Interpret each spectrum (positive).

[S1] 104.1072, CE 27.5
msms = {58.0659: (4, "C3H8N+ dimethyliminium"), 59.0737: 1, 60.0815: (34, "C3H10N+ protonated trimethylamine"), 104.1072: (100, "precursor")}
Annotation: [M]+ of C5H14NO: Choline, C[N+](C)(C)CCO. Likely class: Organonitrogen compounds. Estimated probability 0.93.
Possible structures for C5H14NO [M]+ (probability): Choline, C[N+](C)(C)CCO 0.93 | none of these 0.07

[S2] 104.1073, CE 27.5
msms = {58.0659: (2, "C3H8N+ dimethyliminium"), 60.0816: (29, "C3H10N+ protonated trimethylamine"), 69.0342: 1, 86.0605: 1, 87.0445: 4, 104.1073: (100, "precursor")}
Annotation: [M]+ of C5H14NO: Choline, C[N+](C)(C)CCO. Likely class: Organonitrogen compounds. Estimated probability 0.92.
Possible structures for C5H14NO [M]+ (probability): Choline, C[N+](C)(C)CCO 0.92 | none of these 0.08

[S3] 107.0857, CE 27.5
msms = {65.0393: (11, "C5H5+ loss of C3H6"), 79.0548: (16, "C6H7+ loss of C2H4"), 91.0547: (100, "C7H7+ loss of CH4"), 105.0702: 38, 107.0858: (69, "precursor")}
Annotation: Ion formula C8H11+; adduct and structure open. Estimated probability 1.00.
Possible structures for C8H12O [M+H-H2O]+ (probability): 2,5-dimethylcyclohexa-2,4-dien-1-ol, CC1=CC=C(C)C(O)C1 0.07 | 1,5-dimethylcyclohexa-2,4-dien-1-ol, CC1=CC=CC(C)(O)C1 0.06 | 1,4-dimethylcyclohexa-2,4-dien-1-ol, CC1=CCC(C)(O)C=C1 0.05 | none of these 0.82

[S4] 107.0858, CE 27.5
msms = {65.0393: (10, "C5H5+ loss of C3H6"), 79.0548: (16, "C6H7+ loss of C2H4"), 91.0547: (100, "C7H7+ loss of CH4"), 95.0495: 3, 105.0702: 33, 107.0858: (60, "precursor")}
Annotation: Ion formula C8H11+; adduct and structure open. Estimated probability 1.00.
Possible structures for C8H12O [M+H-H2O]+ (probability): 2,5-dimethylcyclohexa-2,4-dien-1-ol, CC1=CC=C(C)C(O)C1 0.07 | 1,5-dimethylcyclohexa-2,4-dien-1-ol, CC1=CC=CC(C)(O)C1 0.06 | 1,4-dimethylcyclohexa-2,4-dien-1-ol, CC1=CCC(C)(O)C=C1 0.05 | none of these 0.82

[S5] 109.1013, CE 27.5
msms = {53.0394: (11, "C4H5+ loss of C4H8"), 55.0550: (10, "C4H7+ loss of C4H6"), 65.0393: (8, "C5H5+ loss of C3H8"), 67.0549: (100, "C5H7+ loss of C3H6"), 68.0502: 4, 68.0583: 3, 69.0705: (5, "C5H9+ loss of C3H4"), 79.0548: (17, "C6H7+ loss of C2H6"), 81.0341: 21, 81.0704: (54, "C6H9+ loss of C2H4"), 82.0656: 4, 86.0068: 5, 87.0045: 38, 91.0547: 18, 94.0417: 21, 96.0097: 7, 107.0495: 9, 107.0858: 4, 109.1014: (67, "precursor")}
Annotation: Ion formula C8H13+; adduct and structure open. Estimated probability 1.00.

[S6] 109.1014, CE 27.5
msms = {53.0394: (17, "C4H5+ loss of C4H8"), 55.0550: (11, "C4H7+ loss of C4H6"), 65.0392: (4, "C5H5+ loss of C3H8"), 67.0549: (100, "C5H7+ loss of C3H6"), 68.0502: 6, 69.0454: 4, 69.0704: (5, "C5H9+ loss of C3H4"), 79.0548: (12, "C6H7+ loss of C2H6"), 81.0341: 23, 81.0704: (36, "C6H9+ loss of C2H4"), 82.0656: 4, 86.0067: 3, 87.0045: 57, 94.0416: 4, 96.0097: 12, 107.0856: 3, 109.1014: (67, "precursor")}
Annotation: Ion formula C8H13+; adduct and structure open. Estimated probability 1.00.

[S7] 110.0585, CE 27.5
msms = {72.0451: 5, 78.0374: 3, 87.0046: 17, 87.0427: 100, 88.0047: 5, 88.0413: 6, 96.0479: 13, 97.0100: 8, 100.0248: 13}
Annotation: No annotation.

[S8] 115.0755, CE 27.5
msms = {55.0187: (6, "C3H3O+ loss of C3H8O"), 55.0550: (6, "C4H7+ loss of C2H4O2"), 56.0503: 5, 57.0343: (10, "C3H5O+ loss of C3H6O"), 59.0373: 7, 67.0549: (5, "C5H7+ loss of CH4O2"), 69.0706: (100, "C5H9+ loss of CH2O2"), 70.0658: 8, 73.0654: (18, "C4H9O+ loss of C2H2O"), 73.0766: 6, 74.0607: 3, 79.0548: (15, "C6H7+ loss of 2 H2O"), 97.0652: (56, "C6H9O+ loss of H2O"), 98.0604: 3, 115.0756: (9, "precursor")}
Annotation: C6H11O2+; most likely C6H10O2 as [M+H]+. No structure assigned. Estimated probability 0.94.
Possible structures for C6H10O2 [M+H]+ (probability): Hexane-2,5-dione, CC(=O)CCC(C)=O 0.16 | 5-Hexanolide, CC1CCCC(=O)O1 0.07 | Adipaldehyde, O=CCCCCC=O 0.06 | 2-hydroxycyclohexan-1-one, O=C1CCCCC1O 0.06 | 3-hexenoic acid, CCC=CCC(=O)O 0.05 | none of these 0.60

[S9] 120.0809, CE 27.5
msms = {91.0547: (5, "C7H7+ loss of CH3N"), 93.0703: (9, "C7H9+ loss of HCN"), 95.0496: 1, 103.0545: (43, "C8H7+ loss of NH3"), 120.0809: (100, "precursor")}
Annotation: Ion formula C8H10N+; adduct and structure open. Estimated probability 1.00.

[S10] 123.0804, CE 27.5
msms = {53.0394: (2, "C4H5+ loss of C4H6O"), 55.0549: (2, "C4H7+ loss of C4H4O"), 67.0549: (16, "C5H7+ loss of C3H4O"), 79.0548: (7, "C6H7+ loss of C2H4O"), 80.0500: 2, 81.0704: (9, "C6H9+ loss of C2H2O"), 83.0610: 3, 93.0703: (4, "C7H9+ loss of CH2O"), 95.0496: (9, "C6H7O+ loss of C2H4"), 95.0860: (34, "C7H11+ loss of CO"), 96.0447: 2, 105.0702: (13, "C8H9+ loss of H2O"), 107.0495: (7, "C7H7O+ loss of CH4"), 107.0606: 1, 108.0573: (44, "C7H8O+•"), 109.0606: 2, 112.0399: 2, 121.0649: 8, 123.0806: (100, "precursor")}
Annotation: C8H11O+; most likely C8H10O as [M+H]+. No structure assigned. Likely class: Phenols. Estimated probability 0.97.
Possible structures for C8H10O [M+H]+ (probability): 2,6-Xylenol, Cc1cccc(C)c1O 0.25 | 2,3-dimethylphenol, Cc1cccc(O)c1C 0.08 | 3,4-Xylenol, Cc1ccc(O)cc1C 0.08 | 2,4-dimethylphenol, Cc1ccc(O)c(C)c1 0.05 | none of these 0.54

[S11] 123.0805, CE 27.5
msms = {55.0550: (3, "C4H7+ loss of C4H4O"), 67.0550: (15, "C5H7+ loss of C3H4O"), 79.0549: (8, "C6H7+ loss of C2H4O"), 80.0500: 1, 81.0705: (9, "C6H9+ loss of C2H2O"), 83.0609: 1, 93.0703: (4, "C7H9+ loss of CH2O"), 95.0497: (6, "C6H7O+ loss of C2H4"), 95.0860: (35, "C7H11+ loss of CO"), 96.0446: 1, 103.0545: 1, 105.0702: (12, "C8H9+ loss of H2O"), 107.0495: (6, "C7H7O+ loss of CH4"), 108.0572: (42, "C7H8O+•"), 109.0606: 2, 112.0395: 1, 121.0650: 8, 123.0805: (100, "precursor")}
Annotation: C8H11O+; most likely C8H10O as [M+H]+. No structure assigned. Likely class: Phenols. Estimated probability 0.98.
Possible structures for C8H10O [M+H]+ (probability): 2,6-Xylenol, Cc1cccc(C)c1O 0.25 | 2,3-dimethylphenol, Cc1cccc(O)c1C 0.08 | 3,4-Xylenol, Cc1ccc(O)cc1C 0.08 | 2,4-dimethylphenol, Cc1ccc(O)c(C)c1 0.05 | none of these 0.54

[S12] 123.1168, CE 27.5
msms = {53.0393: 4, 55.0551: (5, "C4H7+ loss of C5H8"), 57.0707: (6, "C4H9+ loss of C5H6"), 67.0549: (18, "C5H7+ loss of C4H8"), 79.0548: (11, "C6H7+ loss of C3H8"), 80.0501: 4, 81.0705: (100, "C6H9+ loss of C3H6"), 83.0609: 5, 93.0704: 4, 95.0496: 17, 95.0860: (23, "C7H11+ loss of C2H4"), 96.0448: 4, 112.0394: 4, 123.1169: (39, "precursor")}
Annotation: Ion formula C9H15+; adduct and structure open. Estimated probability 1.00.

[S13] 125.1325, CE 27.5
msms = {55.0550: (19, "C4H7+ loss of C5H10"), 56.0501: 7, 57.0706: (7, "C4H9+ loss of C5H8"), 69.0706: (100, "C5H9+ loss of C4H8"), 80.0501: 3, 83.0494: 3, 83.0608: 4, 83.0860: (23, "C6H11+ loss of C3H6"), 84.0448: 3, 84.0560: 3, 84.0811: 9, 97.0762: 6, 107.0605: 7, 108.0447: 39}
Annotation: Ion formula C9H17+; adduct and structure open. Estimated probability 0.96.

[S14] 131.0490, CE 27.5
msms = {95.0495: 4, 103.0545: (100, "C8H7+ loss of CO"), 104.0579: 4, 131.0491: (18, "precursor")}
Annotation: Ion formula C9H7O+; adduct and structure open. Estimated probability 1.00.

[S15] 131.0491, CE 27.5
msms = {91.0547: 8, 95.0496: 4, 103.0545: (100, "C8H7+ loss of CO"), 104.0579: 4, 131.0491: (18, "precursor")}
Annotation: Ion formula C9H7O+; adduct and structure open. Estimated probability 1.00.
Possible structures for C9H8O2 [M+H-H2O]+ (probability): Cinnamic acid, O=C(O)C=Cc1ccccc1 0.30 | none of these 0.70

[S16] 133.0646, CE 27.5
msms = {53.0394: 3, 79.0548: (16, "C6H7+ loss of C3H2O"), 91.0547: (8, "C7H7+ loss of C2H2O"), 95.0495: (5, "C6H7O+ loss of C3H2"), 103.0546: (8, "C8H7+ loss of CH2O"), 105.0701: (73, "C8H9+ loss of CO"), 106.0731: 2, 115.0546: (3, "C9H7+ loss of H2O"), 117.0697: 2, 131.0853: 3, 133.0647: (100, "precursor")}
Annotation: C9H9O+; most likely C9H8O as [M+H]+. No structure assigned. Estimated probability 0.73.
Possible structures for C9H8O [M+H]+ (probability): 6-methyl-1-benzofuran, Cc1ccc2ccoc2c1 0.04 | 4-Methylbenzofuran, Cc1cccc2occc12 0.03 | 5-methyl-1-benzofuran, Cc1ccc2occc2c1 0.03 | none of these 0.90

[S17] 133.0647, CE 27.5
msms = {55.0551: 3, 58.0534: 4, 75.0559: 3, 79.0548: (11, "C6H7+ loss of C3H2O"), 85.0401: 3, 91.0548: (10, "C7H7+ loss of C2H2O"), 95.0494: 3, 103.0546: (9, "C8H7+ loss of CH2O"), 105.0702: (80, "C8H9+ loss of CO"), 115.0548: 3, 118.0414: (11, "C8H6O+•"), 131.0857: 4, 133.0648: (100, "precursor")}
Annotation: C9H9O+; most likely C9H8O as [M+H]+. No structure assigned. Estimated probability 0.72.
Possible structures for C9H8O [M+H]+ (probability): 6-methyl-1-benzofuran, Cc1ccc2ccoc2c1 0.04 | 4-Methylbenzofuran, Cc1cccc2occc12 0.03 | 5-methyl-1-benzofuran, Cc1ccc2occc2c1 0.03 | none of these 0.90

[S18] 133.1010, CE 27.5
msms = {79.0548: (8, "C6H7+ loss of C4H6"), 91.0547: (16, "C7H7+ loss of C3H6"), 93.0703: (4, "C7H9+ loss of C3H4"), 103.0544: (4, "C8H7+ loss of C2H6"), 105.0701: (67, "C8H9+ loss of C2H4"), 106.0734: 3, 115.0546: 4, 117.0698: (4, "C9H9+ loss of CH4"), 118.0778: 5, 131.0856: 8, 133.1011: (100, "precursor")}
Annotation: Ion formula C10H13+; adduct and structure open. Estimated probability 1.00.

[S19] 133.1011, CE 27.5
msms = {55.0549: 1, 79.0548: (3, "C6H7+ loss of C4H6"), 91.0547: (11, "C7H7+ loss of C3H6"), 93.0703: (4, "C7H9+ loss of C3H4"), 103.0543: (2, "C8H7+ loss of C2H6"), 105.0701: (35, "C8H9+ loss of C2H4"), 106.0735: 1, 115.0542: 4, 117.0700: (4, "C9H9+ loss of CH4"), 118.0781: (5, "C9H10+•"), 131.0855: 4, 133.1011: (100, "precursor")}
Annotation: Ion formula C10H13+; adduct and structure open. Estimated probability 1.00.

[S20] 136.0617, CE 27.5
msms = {56.9655: 1, 57.0342: 1, 69.0342: 1, 82.0142: 1, 83.0496: 1, 91.0546: 1, 92.0379: 1, 94.0404: (3, "C4H4N3+ loss of CH2N2"), 100.0246: 1, 101.0087: 1, 101.0253: 1, 101.0431: 1, 102.0222: 1, 106.0351: 1, 109.0512: (1, "C4H5N4+ loss of HCN"), 111.0440: 1, 115.0406: 1, 118.0350: 1, 119.0192: 1, 119.0353: (10, "C5H3N4+ loss of NH3"), 131.0189: 2, 136.0616: (100, "precursor")}
Annotation: Ion formula C5H6N5+; adduct and structure open. Estimated probability 1.00.

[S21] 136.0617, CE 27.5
msms = {56.9656: 1, 57.0342: 1, 69.0342: 1, 83.0496: 1, 92.0378: 1, 94.0404: (2, "C4H4N3+ loss of CH2N2"), 100.0246: 1, 102.0222: 1, 106.0353: 1, 111.0442: 1, 119.0353: (6, "C5H3N4+ loss of NH3"), 122.0363: 1, 131.0190: 1, 136.0617: (100, "precursor")}
Annotation: Ion formula C5H6N5+; adduct and structure open. Likely class: Imidazopyrimidines. Estimated probability 0.99.

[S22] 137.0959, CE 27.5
msms = {53.0393: (3, "C4H5+ loss of C5H8O"), 55.0551: (7, "C4H7+ loss of C5H6O"), 67.0550: (47, "C5H7+ loss of C4H6O"), 69.0343: (5, "C4H5O+ loss of C5H8"), 69.0704: (4, "C5H9+ loss of C4H4O"), 70.0298: 3, 79.0548: (8, "C6H7+ loss of C3H6O"), 81.0705: (26, "C6H9+ loss of C3H4O"), 91.0547: (20, "C7H7+ loss of C2H6O"), 93.0702: (7, "C7H9+ loss of C2H4O"), 94.0418: (14, "C6H6O+•"), 95.0496: (12, "C6H7O+ loss of C3H6"), 95.0860: (15, "C7H11+ loss of C2H2O"), 107.0494: (10, "C7H7O+ loss of C2H6"), 107.0859: (5, "C8H11+ loss of CH2O"), 109.0650: (43, "C7H9O+ loss of C2H4"), 109.1014: (45, "C8H13+ loss of CO"), 119.0856: (13, "C9H11+ loss of H2O"), 121.0647: (4, "C8H9O+ loss of CH4"), 122.0364: 22, 122.0727: (46, "C8H10O+•"), 137.0960: (100, "precursor")}
Annotation: C9H13O+; most likely C9H12O as [M+H]+. No structure assigned. Estimated probability 0.96.
Possible structures for C9H12O [M+H]+ (probability): Mesitol, Cc1cc(C)c(O)c(C)c1 0.40 | 2,4,4-trimethylcyclohexa-2,5-dien-1-one, CC1=CC(C)(C)C=CC1=O 0.20 | 2,3,6-Trimethylphenol, Cc1ccc(C)c(O)c1C 0.06 | 3,4,5-trimethylphenol, Cc1cc(O)cc(C)c1C 0.05 | 2,3,5-trimethylphenol, Cc1cc(C)c(C)c(O)c1 0.04 | none of these 0.25

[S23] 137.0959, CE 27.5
msms = {67.0550: (16, "C5H7+ loss of C4H6O"), 79.0550: (2, "C6H7+ loss of C3H6O"), 81.0705: (8, "C6H9+ loss of C3H4O"), 91.0547: (10, "C7H7+ loss of C2H6O"), 93.0705: (3, "C7H9+ loss of C2H4O"), 94.0417: (6, "C6H6O+•"), 95.0497: 2, 95.0860: (8, "C7H11+ loss of C2H2O"), 107.0495: (10, "C7H7O+ loss of C2H6"), 109.0653: (3, "C7H9O+ loss of C2H4"), 109.1014: (26, "C8H13+ loss of CO"), 119.0857: (10, "C9H11+ loss of H2O"), 121.0650: (4, "C8H9O+ loss of CH4"), 122.0364: 12, 122.0727: (60, "C8H10O+•"), 123.0760: 2, 135.0804: 3, 137.0960: (100, "precursor")}
Annotation: Ion formula C9H13O+; adduct and structure open. Estimated probability 1.00.

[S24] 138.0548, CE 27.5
msms = {56.9655: 3, 68.0502: (4, "C4H6N+ loss of C3H2O2"), 69.0342: (30, "C4H5O+ loss of C3H3NO"), 82.0657: (13, "C5H8N+ loss of C2O2"), 96.0448: (100, "C5H6NO+ loss of C2H2O"), 97.0287: (7, "C5H5O2+ loss of C2H3N"), 110.0603: (7, "C6H8NO+ loss of CO"), 138.0548: (58, "precursor")}
Annotation: Ion formula C7H8NO2+; adduct and structure open. Estimated probability 1.00.

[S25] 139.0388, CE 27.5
msms = {55.0187: (6, "C3H3O+ loss of C4H4O2"), 56.0503: 6, 56.9655: 4, 65.0393: (12, "C5H5+ loss of C2H2O3"), 67.0549: (8, "C5H7+ loss of C2O3"), 68.9978: (7, "C3HO2+ loss of C4H6O"), 69.0341: (6, "C4H5O+ loss of C3H2O2"), 83.0497: (8, "C5H7O+ loss of C2O2"), 83.0608: 4, 93.0339: (8, "C6H5O+ loss of CH2O2"), 93.0702: 5, 95.0496: (15, "C6H7O+ loss of CO2"), 96.0563: 4, 97.0287: (4, "C5H5O2+ loss of C2H2O"), 97.0648: 6, 98.0717: 9, 99.0555: 4, 111.0443: (26, "C6H7O2+ loss of CO"), 121.0285: (9, "C7H5O2+ loss of H2O"), 122.0713: 4, 123.0553: 5, 139.0388: (100, "precursor")}
Annotation: Ion formula C7H7O3+; adduct and structure open. Estimated probability 1.00.
Possible structures for C7H6O3 [M+H]+ (probability): 3-methoxy-[1,2]benzoquinone, COC1=CC=CC(=O)C1=O 0.08 | 3,6-dihydroxycyclohepta-2,4,6-trien-1-one, O=c1cc(O)ccc(O)c1 0.06 | 2,5-Dihydroxybenzaldehyde, O=Cc1cc(O)ccc1O 0.05 | 2,4-Dihydroxybenzaldehyde, O=Cc1ccc(O)cc1O 0.04 | 4-Hydroxybenzoic acid, O=C(O)c1ccc(O)cc1 0.03 | none of these 0.74

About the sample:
Organism listed for the study: Quercus aliena var. acutiserrata
Acquired on: Q Exactive
Data set: Reference metabolome of Quercus aliena var. acutiserrata, several tissues, redundant spectra removed
